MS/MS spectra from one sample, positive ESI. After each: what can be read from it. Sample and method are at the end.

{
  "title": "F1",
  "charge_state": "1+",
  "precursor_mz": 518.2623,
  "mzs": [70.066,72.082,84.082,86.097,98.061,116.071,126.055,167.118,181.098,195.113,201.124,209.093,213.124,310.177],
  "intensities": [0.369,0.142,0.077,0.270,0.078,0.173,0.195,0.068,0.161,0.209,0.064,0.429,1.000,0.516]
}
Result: C25H36N5O7+; most likely C25H35N5O7 as [M+H]+. No structure assigned. (p = 0.96). Elutes at 9.2 min.
Peak formulas, by exact mass: m/z 70.066 C4H8N+; m/z 72.082 C4H10N+; m/z 84.082 C5H10N+; m/z 86.097 C5H12N+; m/z 98.061 C5H8NO+; m/z 116.071 C5H10NO2+; m/z 126.055 C6H8NO2+; m/z 167.118 C9H15N2O+; m/z 181.098 C9H13N2O2+; m/z 195.113 C10H15N2O2+; m/z 201.124 C9H17N2O3+; m/z 209.093 C10H13N2O3+; m/z 213.124 C10H17N2O3+; m/z 310.177 C15H24N3O4+

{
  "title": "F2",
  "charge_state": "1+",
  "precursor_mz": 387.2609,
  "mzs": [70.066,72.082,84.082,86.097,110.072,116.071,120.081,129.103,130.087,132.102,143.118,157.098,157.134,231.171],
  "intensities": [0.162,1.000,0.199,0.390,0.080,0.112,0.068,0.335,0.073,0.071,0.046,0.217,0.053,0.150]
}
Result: C18H35N4O5+; most likely C18H34N4O5 as [M+H]+. No structure assigned. (p = 0.97). Elutes at 9.2 min.
Peak formulas, by exact mass: m/z 70.066 C4H8N+; m/z 72.082 C4H10N+; m/z 84.082 C5H10N+; m/z 86.097 C5H12N+; m/z 110.072 C5H8N3+; m/z 116.071 C5H10NO2+; m/z 120.081 C8H10N+; m/z 129.103 C6H13N2O+; m/z 130.087 C6H12NO2+; m/z 132.102 C6H14NO2+; m/z 143.118 C7H15N2O+; m/z 157.098 C7H13N2O2+; m/z 157.134 C8H17N2O+; m/z 231.171 C11H23N2O3+
Candidates for C18H34N4O5 [M+H]+, with the chance of each: CCC(C)C(NC(=O)C(NC(=O)C(NC(=O)CN)C(C)C)C(C)C)C(=O)O (in silico) (8%); CC(C)CC(NC(=O)C(NC(=O)C(NC(=O)CN)C(C)C)C(C)C)C(=O)O (in silico) (3%); not listed (89%)

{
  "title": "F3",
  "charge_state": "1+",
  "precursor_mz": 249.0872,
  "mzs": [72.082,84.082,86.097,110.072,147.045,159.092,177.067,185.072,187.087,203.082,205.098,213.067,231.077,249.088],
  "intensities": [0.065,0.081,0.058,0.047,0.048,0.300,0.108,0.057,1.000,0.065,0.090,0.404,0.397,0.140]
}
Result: C12H13N2O4+; most likely C12H12N2O4 as [M+H]+. No structure assigned. (p = 0.91). Elutes at 9.2 min.
Peak formulas, by exact mass: m/z 147.045 C9H7O2+; m/z 159.092 C10H11N2+ loss of C2H2O4; m/z 177.067 C9H9N2O2+ loss of C3H4O2; m/z 185.072 C11H9N2O+ loss of CH2O2 + H2O; m/z 187.087 C11H11N2O+ loss of CH2O3; m/z 203.082 C11H11N2O2+ loss of CH2O2; m/z 205.098 C11H13N2O2+ loss of CO2; m/z 213.067 C12H9N2O2+ loss of 2 H2O; m/z 231.077 C12H11N2O3+ loss of H2O; m/z 249.088 C12H13N2O4+ (precursor)

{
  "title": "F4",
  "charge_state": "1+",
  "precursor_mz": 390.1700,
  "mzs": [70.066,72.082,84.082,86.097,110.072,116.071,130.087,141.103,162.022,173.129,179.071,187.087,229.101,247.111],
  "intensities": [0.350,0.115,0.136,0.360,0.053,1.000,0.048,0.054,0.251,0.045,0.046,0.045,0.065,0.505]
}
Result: C16H28N3O6S+; most likely C16H27N3O6S as [M+H]+. No structure assigned. (p = 0.96). Elutes at 9.2 min.
Peak formulas, by exact mass: m/z 70.066 C4H8N+; m/z 72.082 C4H10N+; m/z 84.082 C5H10N+; m/z 86.097 C5H12N+; m/z 110.072 C5H8N3+; m/z 116.071 C5H10NO2+; m/z 130.087 C6H12NO2+; m/z 141.103 C7H13N2O+; m/z 162.022 C5H8NO3S+; m/z 173.129 C8H17N2O2+; m/z 179.071 C10H11O3+; m/z 187.087 C11H11N2O+; m/z 229.101 C10H17N2O2S+; m/z 247.111 C10H19N2O3S+

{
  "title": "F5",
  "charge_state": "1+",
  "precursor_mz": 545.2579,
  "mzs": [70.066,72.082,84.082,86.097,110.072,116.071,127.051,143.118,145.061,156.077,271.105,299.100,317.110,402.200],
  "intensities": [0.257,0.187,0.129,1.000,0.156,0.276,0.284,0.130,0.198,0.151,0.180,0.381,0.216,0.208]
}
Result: C22H37N6O10+; most likely C22H36N6O10 as [M+H]+. No structure assigned. (p = 0.96). Elutes at 9.2 min.
Peak formulas, by exact mass: m/z 70.066 C4H8N+; m/z 72.082 C4H10N+; m/z 84.082 C5H10N+; m/z 86.097 C5H12N+; m/z 110.072 C5H8N3+; m/z 116.071 C5H10NO2+; m/z 127.051 C5H7N2O2+; m/z 143.118 C7H15N2O+; m/z 145.061 C5H9N2O3+; m/z 156.077 C6H10N3O2+; m/z 317.110 C11H17N4O7+; m/z 402.200 C16H28N5O7+

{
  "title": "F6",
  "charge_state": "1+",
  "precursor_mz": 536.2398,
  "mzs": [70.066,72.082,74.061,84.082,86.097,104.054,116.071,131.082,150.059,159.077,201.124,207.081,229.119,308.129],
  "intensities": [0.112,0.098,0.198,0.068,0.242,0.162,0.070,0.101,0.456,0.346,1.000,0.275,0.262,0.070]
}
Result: C21H38N5O9S+; most likely C21H37N5O9S as [M+H]+. No structure assigned. (p = 1.00). Elutes at 9.2 min.
Peak formulas, by exact mass: m/z 70.066 C4H8N+; m/z 72.082 C4H10N+; m/z 74.061 C3H8NO+; m/z 84.082 C5H10N+; m/z 86.097 C5H12N+; m/z 104.054 C4H10NS+; m/z 116.071 C5H10NO2+; m/z 131.082 C5H11N2O2+; m/z 150.059 C5H12NO2S+; m/z 159.077 C6H11N2O3+; m/z 201.124 C9H17N2O3+; m/z 229.119 C10H17N2O4+

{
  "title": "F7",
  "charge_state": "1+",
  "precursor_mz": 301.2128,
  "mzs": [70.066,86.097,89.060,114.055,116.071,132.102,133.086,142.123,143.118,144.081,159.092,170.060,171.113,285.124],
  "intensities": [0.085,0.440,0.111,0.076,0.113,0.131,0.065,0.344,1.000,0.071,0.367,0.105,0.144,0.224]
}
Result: C15H29N2O4+; most likely C15H28N2O4 as [M+H]+. No structure assigned. (p = 0.97). Elutes at 9.2 min.
Peak formulas, by exact mass: m/z 70.066 C4H8N+; m/z 86.097 C5H12N+; m/z 114.055 C5H8NO2+; m/z 116.071 C5H10NO2+; m/z 132.102 C6H14NO2+; m/z 142.123 C8H16NO+; m/z 143.118 C7H15N2O+; m/z 144.081 C10H10N+; m/z 159.092 C10H11N2+; m/z 171.113 C8H15N2O2+

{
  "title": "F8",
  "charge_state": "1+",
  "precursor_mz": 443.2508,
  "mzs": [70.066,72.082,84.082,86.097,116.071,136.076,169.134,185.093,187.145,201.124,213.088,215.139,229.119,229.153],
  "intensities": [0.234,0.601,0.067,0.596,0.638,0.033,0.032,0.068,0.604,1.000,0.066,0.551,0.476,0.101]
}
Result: C20H35N4O7+; most likely C20H34N4O7 as [M+H]+. No structure assigned. (p = 0.96). Elutes at 9.2 min.
Peak formulas, by exact mass: m/z 70.066 C4H8N+; m/z 72.082 C4H10N+; m/z 84.082 C5H10N+; m/z 86.097 C5H12N+; m/z 116.071 C5H10NO2+; m/z 185.093 C8H13N2O3+; m/z 187.145 C9H19N2O2+; m/z 201.124 C9H17N2O3+; m/z 213.088 C9H13N2O4+; m/z 215.139 C10H19N2O3+; m/z 229.119 C10H17N2O4+

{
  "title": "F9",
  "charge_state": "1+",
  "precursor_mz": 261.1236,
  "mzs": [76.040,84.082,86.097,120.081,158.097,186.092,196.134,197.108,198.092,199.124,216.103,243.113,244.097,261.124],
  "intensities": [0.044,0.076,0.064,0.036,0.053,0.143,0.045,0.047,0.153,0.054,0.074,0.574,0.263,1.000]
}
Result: C14H17N2O3+; most likely C14H16N2O3 as [M+H]+. No structure assigned. (p = 0.82). Elutes at 9.2 min.
Peak formulas, by exact mass: m/z 76.040 C2H6NO2+; m/z 84.082 C5H10N+; m/z 86.097 C5H12N+; m/z 120.081 C8H10N+; m/z 158.097 C11H12N+; m/z 186.092 C12H12NO+ loss of C2H5NO2; m/z 197.108 C13H13N2+ loss of CH2O2 + H2O; m/z 198.092 C13H12NO+ loss of CH5NO2; m/z 199.124 C13H15N2+ loss of CH2O3; m/z 216.103 C13H14NO2+ loss of CH3NO; m/z 243.113 C14H15N2O2+ loss of H2O; m/z 244.097 C14H14NO3+ loss of NH3; m/z 261.124 C14H17N2O3+ (precursor)

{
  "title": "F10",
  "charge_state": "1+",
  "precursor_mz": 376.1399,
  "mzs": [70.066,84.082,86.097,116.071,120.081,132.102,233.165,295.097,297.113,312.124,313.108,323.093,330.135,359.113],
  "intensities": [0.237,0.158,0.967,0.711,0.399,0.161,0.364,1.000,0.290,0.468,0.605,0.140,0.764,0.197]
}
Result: Composition C19H22NO7+; not identified further. (p = 0.98). Elutes at 9.2 min.
Peak formulas, by exact mass: m/z 70.066 C4H8N+; m/z 84.082 C5H10N+; m/z 86.097 C5H12N+; m/z 116.071 C5H10NO2+; m/z 120.081 C8H10N+; m/z 132.102 C6H14NO2+; m/z 295.097 C18H15O4+ loss of CH7NO3; m/z 297.113 C18H17O4+ loss of CH5NO3; m/z 312.124 C18H18NO4+ loss of CH2O2 + H2O; m/z 313.108 C18H17O5+ loss of CH5NO2; m/z 323.093 C19H15O5+ loss of 2 H2O + NH3; m/z 330.135 C18H20NO5+ loss of CH2O2; m/z 359.113 C19H19O7+ loss of NH3

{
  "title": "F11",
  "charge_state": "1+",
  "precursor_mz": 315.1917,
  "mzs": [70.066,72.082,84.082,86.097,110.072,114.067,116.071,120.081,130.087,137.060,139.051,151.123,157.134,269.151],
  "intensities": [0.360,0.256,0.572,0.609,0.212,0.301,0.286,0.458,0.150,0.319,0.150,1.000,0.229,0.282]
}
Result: Ion formula probably C15H27N2O5+. This ion alone may not settle the call. (p = 0.80). Elutes at 9.2 min.
Peak formulas, by exact mass: m/z 70.066 C4H8N+; m/z 72.082 C4H10N+; m/z 84.082 C5H10N+; m/z 86.097 C5H12N+; m/z 116.071 C5H10NO2+; m/z 120.081 C8H10N+; m/z 130.087 C6H12NO2+; m/z 137.060 C8H9O2+; m/z 139.051 C6H7N2O2+; m/z 151.123 C9H15N2+; m/z 157.134 C8H17N2O+; m/z 269.151 C13H21N2O4+ loss of C2H6O

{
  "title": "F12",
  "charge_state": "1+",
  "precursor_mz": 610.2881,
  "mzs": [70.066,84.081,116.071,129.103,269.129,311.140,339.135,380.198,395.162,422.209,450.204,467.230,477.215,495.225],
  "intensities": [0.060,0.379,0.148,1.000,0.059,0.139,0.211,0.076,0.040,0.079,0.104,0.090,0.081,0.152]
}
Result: C31H40N5O8+; most likely C31H39N5O8 as [M+H]+. No structure assigned. Class: Carboxylic acids and derivatives. (p = 0.98). Elutes at 9.2 min.
Peak formulas, by exact mass: m/z 70.066 C4H8N+; m/z 84.081 C5H10N+; m/z 116.071 C5H10NO2+; m/z 129.103 C6H13N2O+; m/z 269.129 C16H17N2O2+; m/z 311.140 C18H19N2O3+; m/z 339.135 C19H19N2O4+; m/z 380.198 C22H26N3O3+; m/z 395.162 C22H23N2O5+; m/z 422.209 C24H28N3O4+; m/z 450.204 C25H28N3O5+; m/z 467.230 C25H31N4O5+; m/z 477.215 C26H29N4O5+; m/z 495.225 C26H31N4O6+

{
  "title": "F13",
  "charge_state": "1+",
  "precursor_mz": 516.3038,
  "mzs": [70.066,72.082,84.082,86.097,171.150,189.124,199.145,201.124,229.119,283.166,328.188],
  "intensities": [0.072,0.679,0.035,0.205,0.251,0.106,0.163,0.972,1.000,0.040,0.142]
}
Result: C23H42N5O8+; most likely C23H41N5O8 as [M+H]+. No structure assigned. (p = 0.99). Elutes at 9.3 min.
Peak formulas, by exact mass: m/z 70.066 C4H8N+; m/z 72.082 C4H10N+; m/z 86.097 C5H12N+; m/z 171.150 C9H19N2O+; m/z 189.124 C8H17N2O3+; m/z 199.145 C10H19N2O2+; m/z 201.124 C9H17N2O3+; m/z 229.119 C10H17N2O4+; m/z 283.166 C14H23N2O4+; m/z 328.188 C15H26N3O5+

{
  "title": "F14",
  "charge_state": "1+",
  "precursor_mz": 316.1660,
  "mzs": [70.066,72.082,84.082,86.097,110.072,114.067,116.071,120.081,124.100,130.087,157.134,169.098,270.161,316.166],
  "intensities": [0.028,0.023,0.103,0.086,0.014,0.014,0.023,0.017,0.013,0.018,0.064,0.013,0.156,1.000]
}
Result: C17H22N3O3+; most likely C17H21N3O3 as [M+H]+. No structure assigned. (p = 0.80). Elutes at 9.3 min.
Peak formulas, by exact mass: m/z 70.066 C4H8N+; m/z 72.082 C4H10N+; m/z 84.082 C5H10N+; m/z 86.097 C5H12N+; m/z 110.072 C5H8N3+; m/z 114.067 C4H8N3O+; m/z 116.071 C5H10NO2+; m/z 120.081 C8H10N+; m/z 130.087 C6H12NO2+; m/z 157.134 C8H17N2O+; m/z 169.098 C8H13N2O2+; m/z 270.161 C16H20N3O+ loss of CH2O2; m/z 316.166 C17H22N3O3+ (precursor)

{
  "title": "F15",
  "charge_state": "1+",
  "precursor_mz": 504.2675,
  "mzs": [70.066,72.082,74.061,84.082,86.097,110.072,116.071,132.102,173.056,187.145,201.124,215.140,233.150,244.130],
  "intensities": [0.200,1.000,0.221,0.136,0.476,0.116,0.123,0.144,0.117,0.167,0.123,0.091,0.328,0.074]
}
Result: C21H38N5O9+; most likely C21H37N5O9 as [M+H]+. No structure assigned. (p = 0.95). Elutes at 9.3 min.
Peak formulas, by exact mass: m/z 70.066 C4H8N+; m/z 72.082 C4H10N+; m/z 74.061 C3H8NO+; m/z 84.082 C5H10N+; m/z 86.097 C5H12N+; m/z 110.072 C5H8N3+; m/z 116.071 C5H10NO2+; m/z 132.102 C6H14NO2+; m/z 173.056 C6H9N2O4+; m/z 187.145 C9H19N2O2+; m/z 201.124 C9H17N2O3+; m/z 215.140 C10H19N2O3+; m/z 233.150 C10H21N2O4+; m/z 244.130 C10H18N3O4+

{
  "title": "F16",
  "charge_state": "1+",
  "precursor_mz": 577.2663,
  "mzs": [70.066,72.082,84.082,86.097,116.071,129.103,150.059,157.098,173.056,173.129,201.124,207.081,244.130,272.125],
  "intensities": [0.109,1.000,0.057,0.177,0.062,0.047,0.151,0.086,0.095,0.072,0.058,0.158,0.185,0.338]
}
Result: Composition C23H41N6O9S+; not identified further. (p = 0.93). Elutes at 9.3 min.
Peak formulas, by exact mass: m/z 70.066 C4H8N+; m/z 72.082 C4H10N+; m/z 84.082 C5H10N+; m/z 86.097 C5H12N+; m/z 116.071 C5H10NO2+; m/z 129.103 C6H13N2O+; m/z 150.059 C5H12NO2S+; m/z 157.098 C7H13N2O2+; m/z 173.056 C6H9N2O4+; m/z 173.129 C8H17N2O2+; m/z 201.124 C9H17N2O3+; m/z 244.130 C10H18N3O4+; m/z 272.125 C11H18N3O5+

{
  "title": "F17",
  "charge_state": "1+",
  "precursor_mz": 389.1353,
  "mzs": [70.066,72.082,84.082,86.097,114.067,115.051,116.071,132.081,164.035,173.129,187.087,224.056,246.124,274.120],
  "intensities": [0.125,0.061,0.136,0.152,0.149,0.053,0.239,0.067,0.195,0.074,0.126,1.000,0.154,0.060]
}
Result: C19H21N2O7+; most likely C19H20N2O7 as [M+H]+. No structure assigned. Class: Carboxylic acids and derivatives. (p = 0.90). Elutes at 9.3 min.
Peak formulas, by exact mass: m/z 70.066 C4H8N+; m/z 72.082 C4H10N+; m/z 84.082 C5H10N+; m/z 86.097 C5H12N+; m/z 115.051 C4H7N2O2+; m/z 116.071 C5H10NO2+; m/z 132.081 C9H10N+; m/z 164.035 C8H6NO3+; m/z 187.087 C11H11N2O+; m/z 224.056 C10H10NO5+

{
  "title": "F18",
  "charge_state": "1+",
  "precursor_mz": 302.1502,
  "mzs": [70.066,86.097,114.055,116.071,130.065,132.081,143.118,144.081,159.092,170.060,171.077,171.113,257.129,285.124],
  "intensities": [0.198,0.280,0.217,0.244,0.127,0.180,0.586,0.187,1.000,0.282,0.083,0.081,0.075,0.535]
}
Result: C16H19N3O3, [M+H]+: trp-pro or an isomer (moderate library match). NC(Cc1c[nH]c2ccccc12)C(=O)N1CCCC1C(=O)O. Elutes at 9.3 min.
Peak formulas, by exact mass: m/z 132.081 C9H10N+; m/z 144.081 C10H10N+; m/z 159.092 C10H11N2+; m/z 170.060 C11H8NO+; m/z 257.129 C15H17N2O2+ loss of CH3NO; m/z 285.124 C16H17N2O3+ loss of NH3

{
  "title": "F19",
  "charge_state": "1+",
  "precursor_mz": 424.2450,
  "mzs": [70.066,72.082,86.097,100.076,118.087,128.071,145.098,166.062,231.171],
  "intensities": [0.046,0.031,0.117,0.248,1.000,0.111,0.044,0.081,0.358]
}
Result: C21H34N3O6+; most likely C21H33N3O6 as [M+H]+. No structure assigned. (p = 0.97). Elutes at 9.3 min.
Peak formulas, by exact mass: m/z 70.066 C4H8N+; m/z 86.097 C5H12N+; m/z 100.076 C5H10NO+; m/z 118.087 C5H12NO2+; m/z 128.071 C6H10NO2+; m/z 145.098 C6H13N2O2+; m/z 166.062 C7H8N3O2+; m/z 231.171 C11H23N2O3+

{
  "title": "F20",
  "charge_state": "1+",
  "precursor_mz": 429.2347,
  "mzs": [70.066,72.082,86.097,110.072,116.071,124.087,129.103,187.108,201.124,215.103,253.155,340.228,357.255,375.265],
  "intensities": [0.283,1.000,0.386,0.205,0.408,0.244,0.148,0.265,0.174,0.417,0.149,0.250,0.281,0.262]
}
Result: C19H33N4O7+; most likely C19H32N4O7 as [M+H]+. No structure assigned. (p = 0.91). Elutes at 9.4 min.
Peak formulas, by exact mass: m/z 70.066 C4H8N+; m/z 72.082 C4H10N+; m/z 86.097 C5H12N+; m/z 110.072 C5H8N3+; m/z 116.071 C5H10NO2+; m/z 124.087 C6H10N3+; m/z 129.103 C6H13N2O+; m/z 187.108 C8H15N2O3+; m/z 201.124 C9H17N2O3+; m/z 215.103 C9H15N2O4+; m/z 253.155 C13H21N2O3+

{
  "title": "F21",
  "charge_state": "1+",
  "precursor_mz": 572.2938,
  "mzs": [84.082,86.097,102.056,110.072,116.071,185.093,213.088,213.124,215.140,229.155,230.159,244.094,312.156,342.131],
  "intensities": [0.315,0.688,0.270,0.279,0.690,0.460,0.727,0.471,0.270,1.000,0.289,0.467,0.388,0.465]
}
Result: C25H42N5O10+; most likely C25H41N5O10 as [M+H]+. No structure assigned. (p = 0.91). Elutes at 9.4 min.
Peak formulas, by exact mass: m/z 84.082 C5H10N+; m/z 86.097 C5H12N+; m/z 102.056 C4H8NO2+; m/z 110.072 C5H8N3+; m/z 116.071 C5H10NO2+; m/z 185.093 C8H13N2O3+; m/z 213.088 C9H13N2O4+; m/z 213.124 C10H17N2O3+; m/z 215.140 C10H19N2O3+; m/z 229.155 C11H21N2O3+; m/z 244.094 C9H14N3O5+; m/z 312.156 C14H22N3O5+; m/z 342.131 C14H20N3O7+

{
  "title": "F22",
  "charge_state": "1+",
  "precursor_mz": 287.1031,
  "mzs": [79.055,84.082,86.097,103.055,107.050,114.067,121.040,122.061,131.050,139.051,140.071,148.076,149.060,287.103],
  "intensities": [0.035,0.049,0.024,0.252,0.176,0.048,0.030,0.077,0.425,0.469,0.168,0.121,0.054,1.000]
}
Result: C15H15N2O4+ fits the precursor and fragments; [M+H]+ of C15H14N2O4. Structure not assigned. Elutes at 9.4 min.
Peak formulas, by exact mass: m/z 79.055 C6H7+; m/z 84.082 C5H10N+; m/z 103.055 C8H7+; m/z 107.050 C7H7O+; m/z 121.040 C6H5N2O+; m/z 122.061 C7H8NO+; m/z 131.050 C9H7O+; m/z 139.051 C6H7N2O2+; m/z 140.071 C7H10NO2+; m/z 148.076 C9H10NO+; m/z 149.060 C9H9O2+; m/z 287.103 C15H15N2O4+ (precursor)

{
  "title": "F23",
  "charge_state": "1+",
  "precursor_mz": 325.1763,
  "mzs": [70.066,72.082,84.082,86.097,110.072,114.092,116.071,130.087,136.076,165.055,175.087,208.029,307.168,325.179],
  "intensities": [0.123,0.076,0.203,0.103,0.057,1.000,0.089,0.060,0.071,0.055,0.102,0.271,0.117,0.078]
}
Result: Ion formula probably C16H25N2O5+. (p = 0.84). Elutes at 9.4 min.
Peak formulas, by exact mass: m/z 70.066 C4H8N+; m/z 72.082 C4H10N+; m/z 84.082 C5H10N+; m/z 86.097 C5H12N+; m/z 114.092 C6H12NO+; m/z 116.071 C5H10NO2+; m/z 130.087 C6H12NO2+; m/z 136.076 C8H10NO+; m/z 165.055 C9H9O3+; m/z 175.087 C10H11N2O+; m/z 307.168 C16H23N2O4+ loss of H2O; m/z 325.179 C16H25N2O5+ (precursor)

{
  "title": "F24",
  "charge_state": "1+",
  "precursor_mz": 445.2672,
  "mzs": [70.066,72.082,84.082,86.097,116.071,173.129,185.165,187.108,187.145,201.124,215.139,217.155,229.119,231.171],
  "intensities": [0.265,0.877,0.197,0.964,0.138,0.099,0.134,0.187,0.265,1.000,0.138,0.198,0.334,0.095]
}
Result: C20H37N4O7+; most likely C20H36N4O7 as [M+H]+. No structure assigned. (p = 0.95). Elutes at 9.4 min.
Peak formulas, by exact mass: m/z 70.066 C4H8N+; m/z 72.082 C4H10N+; m/z 84.082 C5H10N+; m/z 86.097 C5H12N+; m/z 116.071 C5H10NO2+; m/z 173.129 C8H17N2O2+; m/z 185.165 C10H21N2O+; m/z 187.108 C8H15N2O3+; m/z 187.145 C9H19N2O2+; m/z 201.124 C9H17N2O3+; m/z 215.139 C10H19N2O3+; m/z 217.155 C10H21N2O3+; m/z 229.119 C10H17N2O4+; m/z 231.171 C11H23N2O3+
Candidates for C20H36N4O7 [M+H]+, with the chance of each: CC(C)C(N)C(=O)NC(CCC(=O)O)C(=O)NC(C(=O)NC(C(=O)O)C(C)C)C(C)C (in silico) (9%); CC(C)C(NC(=O)C(NC(=O)C(NC(=O)C(N)CCC(=O)O)C(C)C)C(C)C)C(=O)O (in silico) (3%); not listed (88%)

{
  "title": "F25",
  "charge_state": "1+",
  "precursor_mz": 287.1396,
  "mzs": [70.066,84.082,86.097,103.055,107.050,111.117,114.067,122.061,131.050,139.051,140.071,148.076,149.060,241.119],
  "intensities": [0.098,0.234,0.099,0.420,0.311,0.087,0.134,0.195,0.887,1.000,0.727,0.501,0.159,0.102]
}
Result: Composition C16H19N2O3+; not identified further. May be an in-source fragment. (p = 0.95). Elutes at 9.4 min.
Peak formulas, by exact mass: m/z 70.066 C4H8N+; m/z 84.082 C5H10N+; m/z 86.097 C5H12N+; m/z 103.055 C8H7+; m/z 107.050 C7H7O+; m/z 111.117 C8H15+; m/z 122.061 C7H8NO+; m/z 131.050 C9H7O+; m/z 139.051 C6H7N2O2+; m/z 140.071 C7H10NO2+; m/z 148.076 C9H10NO+; m/z 149.060 C9H9O2+

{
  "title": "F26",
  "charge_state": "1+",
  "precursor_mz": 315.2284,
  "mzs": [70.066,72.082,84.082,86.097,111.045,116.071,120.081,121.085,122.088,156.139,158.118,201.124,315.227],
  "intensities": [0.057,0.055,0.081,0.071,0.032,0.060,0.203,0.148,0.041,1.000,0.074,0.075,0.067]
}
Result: C16H31N2O4+; most likely C16H30N2O4 as [M+H]+. No structure assigned. (p = 0.92). Elutes at 9.4 min.
Peak formulas, by exact mass: m/z 70.066 C4H8N+; m/z 72.082 C4H10N+; m/z 84.082 C5H10N+; m/z 86.097 C5H12N+; m/z 116.071 C5H10NO2+; m/z 120.081 C8H10N+; m/z 156.139 C9H18NO+; m/z 158.118 C8H16NO2+; m/z 201.124 C9H17N2O3+; m/z 315.227 C16H31N2O4+ (precursor)

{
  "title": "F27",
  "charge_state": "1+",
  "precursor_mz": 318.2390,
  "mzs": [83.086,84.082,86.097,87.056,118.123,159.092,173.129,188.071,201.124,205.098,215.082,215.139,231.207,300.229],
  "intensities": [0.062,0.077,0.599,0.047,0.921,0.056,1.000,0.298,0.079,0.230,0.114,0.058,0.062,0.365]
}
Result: C15H32N3O4+; most likely C15H31N3O4 as [M+H]+. No structure assigned. (p = 0.87). Elutes at 9.4 min.
Peak formulas, by exact mass: m/z 83.086 C6H11+; m/z 84.082 C5H10N+; m/z 86.097 C5H12N+; m/z 87.056 C3H7N2O+; m/z 118.123 C6H16NO+; m/z 159.092 C10H11N2+; m/z 173.129 C8H17N2O2+; m/z 201.124 C9H17N2O3+; m/z 215.139 C10H19N2O3+; m/z 231.207 C12H27N2O2+ loss of C3H5NO2; m/z 300.229 C15H30N3O3+ loss of H2O

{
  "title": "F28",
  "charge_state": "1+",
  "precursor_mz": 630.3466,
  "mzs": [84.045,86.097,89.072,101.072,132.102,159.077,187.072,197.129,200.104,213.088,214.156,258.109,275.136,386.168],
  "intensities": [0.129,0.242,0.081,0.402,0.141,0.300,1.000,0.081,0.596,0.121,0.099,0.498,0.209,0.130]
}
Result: C27H48N7O10+; most likely C27H47N7O10 as [M+H]+. No structure assigned. Class: Carboxylic acids and derivatives. (p = 0.97). Elutes at 9.4 min.
Peak formulas, by exact mass: m/z 84.045 C4H6NO+; m/z 86.097 C5H12N+; m/z 89.072 C3H9N2O+; m/z 101.072 C4H9N2O+; m/z 132.102 C6H14NO2+; m/z 159.077 C6H11N2O3+; m/z 187.072 C7H11N2O4+; m/z 197.129 C10H17N2O2+; m/z 200.104 C8H14N3O3+; m/z 213.088 C9H13N2O4+; m/z 214.156 C10H20N3O2+; m/z 258.109 C10H16N3O5+; m/z 275.136 C10H19N4O5+; m/z 386.168 C15H24N5O7+

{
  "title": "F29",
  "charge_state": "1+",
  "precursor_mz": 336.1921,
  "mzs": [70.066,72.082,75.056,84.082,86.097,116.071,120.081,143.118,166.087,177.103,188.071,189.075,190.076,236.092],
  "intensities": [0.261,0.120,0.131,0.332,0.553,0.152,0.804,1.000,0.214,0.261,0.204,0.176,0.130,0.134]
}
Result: C17H26N3O4+; most likely C17H25N3O4 as [M+H]+. No structure assigned. (p = 0.96). Elutes at 9.5 min.
Peak formulas, by exact mass: m/z 70.066 C4H8N+; m/z 72.082 C4H10N+; m/z 75.056 C2H7N2O+; m/z 84.082 C5H10N+; m/z 86.097 C5H12N+; m/z 116.071 C5H10NO2+; m/z 120.081 C8H10N+; m/z 143.118 C7H15N2O+; m/z 166.087 C9H12NO2+; m/z 177.103 C10H13N2O+; m/z 188.071 C11H10NO2+; m/z 190.076 C10H10N2O2+•; m/z 236.092 C12H14NO4+

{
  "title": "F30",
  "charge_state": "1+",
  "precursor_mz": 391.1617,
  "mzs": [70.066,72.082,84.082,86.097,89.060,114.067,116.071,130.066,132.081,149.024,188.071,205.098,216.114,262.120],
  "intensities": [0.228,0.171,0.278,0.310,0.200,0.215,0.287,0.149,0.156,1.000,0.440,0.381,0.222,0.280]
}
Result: C18H23N4O6+; most likely C18H22N4O6 as [M+H]+. No structure assigned. (p = 0.98). Elutes at 9.5 min.
Peak formulas, by exact mass: m/z 70.066 C4H8N+; m/z 72.082 C4H10N+; m/z 84.082 C5H10N+; m/z 86.097 C5H12N+; m/z 89.060 C4H9O2+; m/z 114.067 C4H8N3O+; m/z 116.071 C5H10NO2+; m/z 130.066 C9H8N+; m/z 132.081 C9H10N+; m/z 149.024 C8H5O3+; m/z 188.071 C11H10NO2+; m/z 205.098 C11H13N2O2+; m/z 216.114 C12H14N3O+; m/z 262.120 C13H16N3O3+
Candidates for C18H22N4O6 [M+H]+, with the chance of each: NC(CCC(=O)NCC(=O)NC(Cc1c[nH]c2ccccc12)C(=O)O)C(=O)O (in silico) (9%); NC(CCC(=O)O)C(=O)NCC(=O)NC(Cc1c[nH]c2ccccc12)C(=O)O (6%); NCC(=O)NC(Cc1c[nH]c2ccccc12)C(=O)NC(CCC(=O)O)C(=O)O (4%); NCC(=O)NC(CCC(=O)O)C(=O)NC(Cc1c[nH]c2ccccc12)C(=O)O (3%); not listed (78%)

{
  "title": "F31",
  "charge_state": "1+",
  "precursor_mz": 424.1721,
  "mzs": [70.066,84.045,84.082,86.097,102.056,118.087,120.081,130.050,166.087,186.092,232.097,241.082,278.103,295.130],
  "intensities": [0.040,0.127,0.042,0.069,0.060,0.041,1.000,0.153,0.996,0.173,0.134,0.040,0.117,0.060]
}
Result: C19H26N3O8+; most likely C19H25N3O8 as [M+H]+. No structure assigned. (p = 0.99). Elutes at 9.5 min.
Peak formulas, by exact mass: m/z 70.066 C4H8N+; m/z 84.045 C4H6NO+; m/z 84.082 C5H10N+; m/z 86.097 C5H12N+; m/z 102.056 C4H8NO2+; m/z 118.087 C5H12NO2+; m/z 120.081 C8H10N+; m/z 130.050 C5H8NO3+; m/z 166.087 C9H12NO2+; m/z 186.092 C12H12NO+; m/z 232.097 C13H14NO3+; m/z 241.082 C10H13N2O5+; m/z 278.103 C14H16NO5+; m/z 295.130 C14H19N2O5+
Candidates for C19H25N3O8 [M+H]+, with the chance of each: NC(CCC(=O)NC(CCC(=O)NC(Cc1ccccc1)C(=O)O)C(=O)O)C(=O)O (in silico) (17%); NC(CCC(=O)NC(CCC(=O)O)C(=O)NC(Cc1ccccc1)C(=O)O)C(=O)O (in silico) (3%); not listed (80%)

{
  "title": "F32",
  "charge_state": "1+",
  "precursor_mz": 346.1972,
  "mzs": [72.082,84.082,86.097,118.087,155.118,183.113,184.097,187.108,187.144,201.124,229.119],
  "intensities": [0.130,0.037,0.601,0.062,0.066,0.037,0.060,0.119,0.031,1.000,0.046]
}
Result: C15H28N3O6+; most likely C15H27N3O6 as [M+H]+. No structure assigned. (p = 0.99). Elutes at 9.5 min.
Peak formulas, by exact mass: m/z 72.082 C4H10N+; m/z 86.097 C5H12N+; m/z 118.087 C5H12NO2+; m/z 155.118 C8H15N2O+; m/z 184.097 C9H14NO3+; m/z 187.108 C8H15N2O3+; m/z 201.124 C9H17N2O3+; m/z 229.119 C10H17N2O4+
Candidates for C15H27N3O6 [M+H]+, with the chance of each: Leu-Asp-Val, CC(C)CC(N)C(=O)NC(CC(=O)O)C(=O)NC(C(=O)O)C(C)C (14%); Asp-Leu-Val, CC(C)CC(NC(=O)C(N)CC(=O)O)C(=O)NC(C(=O)O)C(C)C (13%); Asp-Ile-Val, CCC(C)C(NC(=O)C(N)CC(=O)O)C(=O)NC(C(=O)O)C(C)C (8%); Ile-Asp-Val, CCC(C)C(N)C(=O)NC(CC(=O)O)C(=O)NC(C(=O)O)C(C)C (5%); not listed (60%)

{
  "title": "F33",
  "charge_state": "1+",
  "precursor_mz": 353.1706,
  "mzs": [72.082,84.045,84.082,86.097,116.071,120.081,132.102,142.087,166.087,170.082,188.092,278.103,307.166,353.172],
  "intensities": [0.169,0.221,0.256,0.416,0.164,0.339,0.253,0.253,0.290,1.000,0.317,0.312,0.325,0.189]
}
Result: C17H25N2O6+; most likely C17H24N2O6 as [M+H]+. No structure assigned. (p = 0.91). Elutes at 9.5 min.
Peak formulas, by exact mass: m/z 72.082 C4H10N+; m/z 84.045 C4H6NO+; m/z 84.082 C5H10N+; m/z 86.097 C5H12N+; m/z 116.071 C5H10NO2+; m/z 120.081 C8H10N+; m/z 132.102 C6H14NO2+; m/z 142.087 C7H12NO2+; m/z 166.087 C9H12NO2+; m/z 170.082 C8H12NO3+; m/z 188.092 C8H14NO4+; m/z 278.103 C14H16NO5+ loss of C3H9NO; m/z 307.166 C16H23N2O4+ loss of CH2O2; m/z 353.172 C17H25N2O6+ (precursor)
Candidates for C17H24N2O6 [M+H]+, with the chance of each: CC(O)CNC(CCC(=O)NC(Cc1ccccc1)C(=O)O)C(=O)O (in silico) (13%); CC(CO)NC(CCC(=O)NC(Cc1ccccc1)C(=O)O)C(=O)O (in silico) (3%); not listed (84%)

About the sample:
Species: Mus musculus
Instrument: Q-Exactive
Study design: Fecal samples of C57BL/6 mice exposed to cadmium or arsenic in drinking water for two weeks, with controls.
Medium: drinking water
Material: feces
Strain: C57BL/6
Time: 2 weeks exposure
Method: nanoLC Q-Exactive positive DDA
Dataset: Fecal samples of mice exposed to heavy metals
